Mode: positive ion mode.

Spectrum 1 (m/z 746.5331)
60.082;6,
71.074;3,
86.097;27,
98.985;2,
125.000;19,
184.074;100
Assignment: [M+H]+ of PC 32:2;O, C40H76NO9P. (p = 0.97). Observed at 218 s. CE 40.
Assigned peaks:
  60.082 = C3H10N+
  86.097 = C5H12N+
  125.000 = C2H6O4P+
  184.074 = C5H15NO4P+

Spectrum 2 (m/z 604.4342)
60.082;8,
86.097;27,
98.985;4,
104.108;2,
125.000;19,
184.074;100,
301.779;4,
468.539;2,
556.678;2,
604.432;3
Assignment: Lipid: LPC 24:2 (C32H62NO7P, [M+H]+). Observed at 191 s. CE 40.
Assigned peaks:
  60.082 = C3H10N+
  86.097 = C5H12N+
  125.000 = C2H6O4P+
  184.074 = C5H15NO4P+
  604.432 = C32H63NO7P+ (precursor)

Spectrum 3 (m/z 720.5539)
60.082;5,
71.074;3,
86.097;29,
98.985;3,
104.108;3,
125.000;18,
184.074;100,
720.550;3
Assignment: Lipid: PC 31:0 (C39H78NO8P, [M+H]+). Only the total of carbons and double bonds is known. Observed at 202 s. CE 40.
Assigned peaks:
  60.082 = C3H10N+
  86.097 = C5H12N+
  125.000 = C2H6O4P+
  184.074 = C5H15NO4P+
  720.550 = C39H79NO8P+ (precursor)

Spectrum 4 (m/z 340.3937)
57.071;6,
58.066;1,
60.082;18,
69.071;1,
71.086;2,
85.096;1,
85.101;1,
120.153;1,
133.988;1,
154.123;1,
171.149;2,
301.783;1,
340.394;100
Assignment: Composition C23H50N+; not identified further. Class: Organonitrogen compounds. (p = 1.00). Observed at 192 s. CE 40.
Assigned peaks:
  57.071 = C4H9+
  58.066 = C3H8N+
  60.082 = C3H10N+
  69.071 = C5H9+
  71.086 = C5H11+
  85.101 = C6H13+
  340.394 = C23H50N+ (precursor)
Ranked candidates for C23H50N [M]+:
  Eicosyltrimethylammonium, CCCCCCCCCCCCCCCCCCCC[N+](C)(C)C 0.30
  CC(C)CCCC(C)CCCC(C)CCCC(C)CC[N+](C)(C)C 0.04
  not listed 0.66

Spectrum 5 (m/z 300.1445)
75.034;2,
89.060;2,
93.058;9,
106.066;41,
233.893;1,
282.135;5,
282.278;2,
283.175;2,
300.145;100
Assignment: Ion C14H22NO6+; neutral C14H21NO6, RDBE 5; structure open. Observed at 194 s. CE 40.
Assigned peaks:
  89.060 = C4H9O2+
  93.058 = C6H7N+•
  106.066 = C7H8N+ loss of C7H14O6
  282.135 = C14H20NO5+ loss of H2O
  300.145 = C14H22NO6+ (precursor)

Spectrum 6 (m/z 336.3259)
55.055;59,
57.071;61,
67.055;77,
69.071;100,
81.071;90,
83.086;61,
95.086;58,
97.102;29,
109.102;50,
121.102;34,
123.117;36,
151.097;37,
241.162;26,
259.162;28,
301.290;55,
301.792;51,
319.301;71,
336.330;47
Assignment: Composition C22H42NO+; not identified further. (p = 0.99). Observed at 204 s. CE 40.
Assigned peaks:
  55.055 = C4H7+
  57.071 = C4H9+
  67.055 = C5H7+
  69.071 = C5H9+
  81.071 = C6H9+
  83.086 = C6H11+
  95.086 = C7H11+
  97.102 = C7H13+
  109.102 = C8H13+
  121.102 = C9H13+
  123.117 = C9H15+
  301.290 = C22H37+ loss of H2O + NH3
  319.301 = C22H39O+ loss of NH3
  336.330 = C22H42NO+ (precursor)

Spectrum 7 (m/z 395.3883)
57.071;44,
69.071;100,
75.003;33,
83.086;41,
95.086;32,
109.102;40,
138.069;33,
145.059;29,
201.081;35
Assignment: C26H51O2+; most likely C26H50O2 as [M+H]+. No structure assigned. Class: Fatty Acyls. (p = 0.97). Observed at 207 s. CE 40.
Assigned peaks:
  57.071 = C4H9+
  69.071 = C5H9+
  83.086 = C6H11+
  95.086 = C7H11+
  109.102 = C8H13+

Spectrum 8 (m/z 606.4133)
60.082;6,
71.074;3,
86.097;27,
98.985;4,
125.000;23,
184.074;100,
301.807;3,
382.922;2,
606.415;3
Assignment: C31H61NO8P+; most likely C31H60NO8P as [M+H]+. No structure assigned. Class: Glycerophospholipids. (p = 0.97). Observed at 195 s. CE 40.
Assigned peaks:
  60.082 = C3H10N+
  86.097 = C5H12N+
  125.000 = C2H6O4P+
  184.074 = C5H15NO4P+
  606.415 = C31H61NO8P+ (precursor)

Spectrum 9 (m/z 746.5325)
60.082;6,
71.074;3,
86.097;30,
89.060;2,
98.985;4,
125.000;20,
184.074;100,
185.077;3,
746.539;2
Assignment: [M+H]+ of PC 32:2;O, C40H76NO9P. (p = 0.97). Observed at 195 s. CE 40.
Assigned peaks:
  60.082 = C3H10N+
  86.097 = C5H12N+
  125.000 = C2H6O4P+
  184.074 = C5H15NO4P+
  746.539 = C40H77NO9P+ (precursor)

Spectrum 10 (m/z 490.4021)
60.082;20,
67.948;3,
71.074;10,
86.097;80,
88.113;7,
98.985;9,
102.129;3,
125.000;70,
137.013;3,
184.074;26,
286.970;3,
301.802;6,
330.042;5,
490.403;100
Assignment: Composition C27H57NO4P+; not identified further. (p = 0.98). Observed at 189 s. CE 40.
Assigned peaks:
  60.082 = C3H10N+
  86.097 = C5H12N+
  88.113 = C5H14N+
  98.985 = H4O4P+
  125.000 = C2H6O4P+
  184.074 = C5H15NO4P+
  490.403 = C27H57NO4P+ (precursor)
Ranked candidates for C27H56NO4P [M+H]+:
  [(Z)-docos-13-enyl] 2-(trimethylazaniumyl)ethyl phosphate, CCCCCCCCC=CCCCCCCCCCCCCOP(=O)([O-])OCC[N+](C)(C)C 0.16
  not listed 0.84

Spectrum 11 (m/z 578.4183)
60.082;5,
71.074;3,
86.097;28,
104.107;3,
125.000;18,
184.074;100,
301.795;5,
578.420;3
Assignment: lysophosphatidylcholine; LPC 22:1; C30H60NO7P; [M+H]+. The chain is known only by its carbons and double bonds. Observed at 188 s. CE 40.
Assigned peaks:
  60.082 = C3H10N+
  86.097 = C5H12N+
  125.000 = C2H6O4P+
  184.074 = C5H15NO4P+
  578.420 = C30H61NO7P+ (precursor)

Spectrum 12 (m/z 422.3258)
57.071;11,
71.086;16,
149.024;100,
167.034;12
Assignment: C25H44NO4+; most likely C25H40O4 as [M+NH4]+. No structure assigned. Class: Benzene and substituted derivatives. (p = 0.94). Observed at 211 s. CE 40.
Assigned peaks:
  57.071 = C4H9+
  71.086 = C5H11+
  149.024 = C8H5O3+
  167.034 = C8H7O4+

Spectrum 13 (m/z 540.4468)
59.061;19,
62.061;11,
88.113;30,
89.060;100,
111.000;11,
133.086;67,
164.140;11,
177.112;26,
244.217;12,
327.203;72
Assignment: Composition C28H62NO8+; not identified further. Class: Organooxygen compounds. (p = 0.98). Observed at 193 s. CE 40.
Assigned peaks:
  327.203 = C14H31O8+

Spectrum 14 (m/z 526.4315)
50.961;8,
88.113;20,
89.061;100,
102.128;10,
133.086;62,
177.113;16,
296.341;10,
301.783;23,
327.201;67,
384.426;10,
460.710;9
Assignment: Composition C27H60NO8+; not identified further. Class: Organooxygen compounds. (p = 0.99). Observed at 193 s. CE 40.

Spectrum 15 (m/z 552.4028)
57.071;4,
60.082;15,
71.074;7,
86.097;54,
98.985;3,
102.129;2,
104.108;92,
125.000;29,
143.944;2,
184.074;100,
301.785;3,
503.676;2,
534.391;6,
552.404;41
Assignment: Fragments are those of a lysophosphatidylcholine. Mass fits LPC 20:0, C28H58NO7P, as [M+H]+. Branching and the place of the chain on the backbone are not determined. Observed at 188 s. CE 40.
Assigned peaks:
  60.082 = C3H10N+
  86.097 = C5H12N+
  104.108 = C5H14NO+
  125.000 = C2H6O4P+
  184.074 = C5H15NO4P+
  552.404 = C28H59NO7P+ (precursor)

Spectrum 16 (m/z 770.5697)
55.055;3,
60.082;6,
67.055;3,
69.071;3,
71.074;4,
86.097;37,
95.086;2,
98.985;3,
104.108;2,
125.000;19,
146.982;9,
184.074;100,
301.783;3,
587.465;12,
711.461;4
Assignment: C43H81NO8P+; most likely C43H80NO8P as [M+H]+. No structure assigned. Class: Glycerophospholipids. (p = 0.95). Observed at 201 s. CE 40.
Assigned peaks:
  60.082 = C3H10N+
  86.097 = C5H12N+
  125.000 = C2H6O4P+
  184.074 = C5H15NO4P+

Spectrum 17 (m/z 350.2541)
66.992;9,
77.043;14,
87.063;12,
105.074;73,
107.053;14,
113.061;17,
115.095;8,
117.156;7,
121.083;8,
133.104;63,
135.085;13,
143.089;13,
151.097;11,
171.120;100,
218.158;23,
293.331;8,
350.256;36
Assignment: Unassigned. Observed at 192 s. CE 40.

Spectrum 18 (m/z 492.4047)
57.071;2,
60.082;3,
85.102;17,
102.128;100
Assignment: Best ion formula, uncertain: C30H54NO4+. (p = 0.81). Observed at 210 s. CE 40.
Assigned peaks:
  85.102 = C6H13+

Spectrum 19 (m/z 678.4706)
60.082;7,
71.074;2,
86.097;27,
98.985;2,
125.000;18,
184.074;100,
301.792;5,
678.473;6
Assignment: Composition C35H69NO9P+; not identified further. (p = 0.98). Observed at 188 s. CE 40.
Assigned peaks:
  60.082 = C3H10N+
  86.097 = C5H12N+
  125.000 = C2H6O4P+
  184.074 = C5H15NO4P+
  678.473 = C35H69NO9P+ (precursor)

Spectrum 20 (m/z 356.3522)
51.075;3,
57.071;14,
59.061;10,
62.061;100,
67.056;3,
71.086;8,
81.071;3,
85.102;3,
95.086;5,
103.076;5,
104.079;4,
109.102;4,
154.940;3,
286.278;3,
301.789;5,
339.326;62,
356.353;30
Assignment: Fragments are those of a N-acylethanolamine. Mass fits NAE 20:0, C22H45NO2, as [M+H]+. The spectrum gives chain length, not branching or attachment site. Observed at 202 s. CE 40.
Assigned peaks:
  57.071 = C4H9+
  62.061 = C2H8NO+
  71.086 = C5H11+
  95.086 = C7H11+
  103.076 = C5H11O2+
  356.353 = C22H46NO2+ (precursor)

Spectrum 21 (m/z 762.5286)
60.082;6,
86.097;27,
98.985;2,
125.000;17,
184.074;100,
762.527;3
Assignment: C40H77NO10P+; most likely C40H76NO10P as [M+H]+. No structure assigned. Class: Glycerophospholipids. (p = 0.95). Observed at 196 s. CE 40.
Assigned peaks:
  60.082 = C3H10N+
  86.097 = C5H12N+
  125.000 = C2H6O4P+
  184.074 = C5H15NO4P+
  762.527 = C40H77NO10P+ (precursor)

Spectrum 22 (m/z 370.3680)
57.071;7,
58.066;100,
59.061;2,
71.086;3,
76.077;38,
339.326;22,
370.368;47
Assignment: C23H48NO2+; most likely C23H47NO2 as [M+H]+. No structure assigned. Class: Fatty Acyls. (p = 0.99). Observed at 202 s. CE 40.
Assigned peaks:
  57.071 = C4H9+
  58.066 = C3H8N+
  76.077 = C3H10NO+
  370.368 = C23H48NO2+ (precursor)
Ranked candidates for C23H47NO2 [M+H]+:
  CCCCCCCCCCCCCCCCCCCC(=O)N(C)CCO (in silico) 0.06
  N-(2-hydroxypropyl)icosanamide, CCCCCCCCCCCCCCCCCCCC(=O)NCC(C)O 0.04
  N-(2-hydroxyethyl)-N,3,7,11,15-pentamethylhexadecanamide, CC(C)CCCC(C)CCCC(C)CCCC(C)CC(=O)N(C)CCO 0.03
  not listed 0.87

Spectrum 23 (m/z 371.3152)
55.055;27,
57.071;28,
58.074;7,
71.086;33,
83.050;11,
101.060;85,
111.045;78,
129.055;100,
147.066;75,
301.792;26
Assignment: [M+H]+ of Di(2-ethylhexyl) adipate (C22H42O4); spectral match. C(CCC)C(CC)COC(=O)CCCCC(=O)OCC(CC)CCCC Regioisomers cannot be ruled out by MS2. Observed at 213 s. CE 40.
Assigned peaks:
  55.055 = C4H7+
  57.071 = C4H9+
  71.086 = C5H11+
  83.050 = C5H7O+
  101.060 = C5H9O2+
  111.045 = C6H7O2+
  129.055 = C6H9O3+
  147.066 = C6H11O4+

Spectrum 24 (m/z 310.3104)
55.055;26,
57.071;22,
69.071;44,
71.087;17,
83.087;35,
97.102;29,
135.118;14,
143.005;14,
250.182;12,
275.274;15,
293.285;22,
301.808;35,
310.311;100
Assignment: Composition C20H40NO+; not identified further. (p = 0.99). Observed at 198 s. CE 40.
Assigned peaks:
  55.055 = C4H7+
  57.071 = C4H9+
  69.071 = C5H9+
  71.087 = C5H11+
  83.087 = C6H11+
  97.102 = C7H13+
  135.118 = C10H15+ loss of C10H25NO
  275.274 = C20H35+ loss of H2O + NH3
  293.285 = C20H37O+ loss of NH3
  310.311 = C20H40NO+ (precursor)

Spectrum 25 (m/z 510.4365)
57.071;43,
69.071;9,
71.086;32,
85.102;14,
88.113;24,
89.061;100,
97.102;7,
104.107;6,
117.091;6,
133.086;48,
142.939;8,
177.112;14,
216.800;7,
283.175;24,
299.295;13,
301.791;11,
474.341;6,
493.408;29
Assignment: Composition C27H60NO7+; not identified further. Class: Organooxygen compounds. (p = 0.99). Observed at 189 s. CE 40.
Assigned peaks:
  57.071 = C4H9+
  69.071 = C5H9+
  71.086 = C5H11+
  85.102 = C6H13+
  97.102 = C7H13+
  117.091 = C6H13O2+

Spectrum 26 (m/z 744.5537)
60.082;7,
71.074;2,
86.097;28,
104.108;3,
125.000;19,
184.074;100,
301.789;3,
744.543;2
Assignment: Composition C41H79NO8P+; not identified further. Class: Glycerophospholipids. (p = 0.99). Observed at 196 s. CE 40.
Assigned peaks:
  60.082 = C3H10N+
  86.097 = C5H12N+
  125.000 = C2H6O4P+
  184.074 = C5H15NO4P+

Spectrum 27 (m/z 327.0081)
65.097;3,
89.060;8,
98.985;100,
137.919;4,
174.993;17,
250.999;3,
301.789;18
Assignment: Composition C9H19Cl3O4P+; not identified further. Class: Organic phosphoric acids and derivatives. (p = 0.98). Observed at 206 s. CE 40.
Ranked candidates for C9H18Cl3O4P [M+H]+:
  Tris(1-chloro-2-propyl)phosphate, CC(CCl)OP(=O)(OC(C)CCl)OC(C)CCl 0.28
  bis(1-chloropropan-2-yl) 2-chloropropyl phosphate, CC(Cl)COP(=O)(OC(C)CCl)OC(C)CCl 0.05
  Tris(2-chloropropyl) phosphate, CC(Cl)COP(=O)(OCC(C)Cl)OCC(C)Cl 0.04
  not listed 0.63

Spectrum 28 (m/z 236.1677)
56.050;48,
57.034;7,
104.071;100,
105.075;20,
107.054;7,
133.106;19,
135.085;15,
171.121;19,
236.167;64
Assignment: No annotation. Observed at 199 s. CE 40.

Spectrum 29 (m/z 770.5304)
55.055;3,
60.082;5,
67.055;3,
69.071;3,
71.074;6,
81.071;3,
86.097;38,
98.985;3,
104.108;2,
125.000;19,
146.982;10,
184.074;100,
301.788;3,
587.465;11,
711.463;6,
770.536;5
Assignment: Composition C40H78NNaO9P+; not identified further. Another ion of the same compound would help confirm this. (p = 0.94). Observed at 201 s. CE 40.
Assigned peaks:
  60.082 = C3H10N+
  86.097 = C5H12N+
  146.982 = C2H5NaO4P+
  711.463 = C37H69NaO9P+ loss of C3H9N
  770.536 = C40H78NNaO9P+ (precursor)

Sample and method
Species: Homo sapiens; Rickettsia parkeri
Instrument: Thermo Q Exactive HF hybrid Orbitrap
Material: A549 cells
Strain: A549
Time: 4 days
Treatment: Rickettsia parkeri infection
Project: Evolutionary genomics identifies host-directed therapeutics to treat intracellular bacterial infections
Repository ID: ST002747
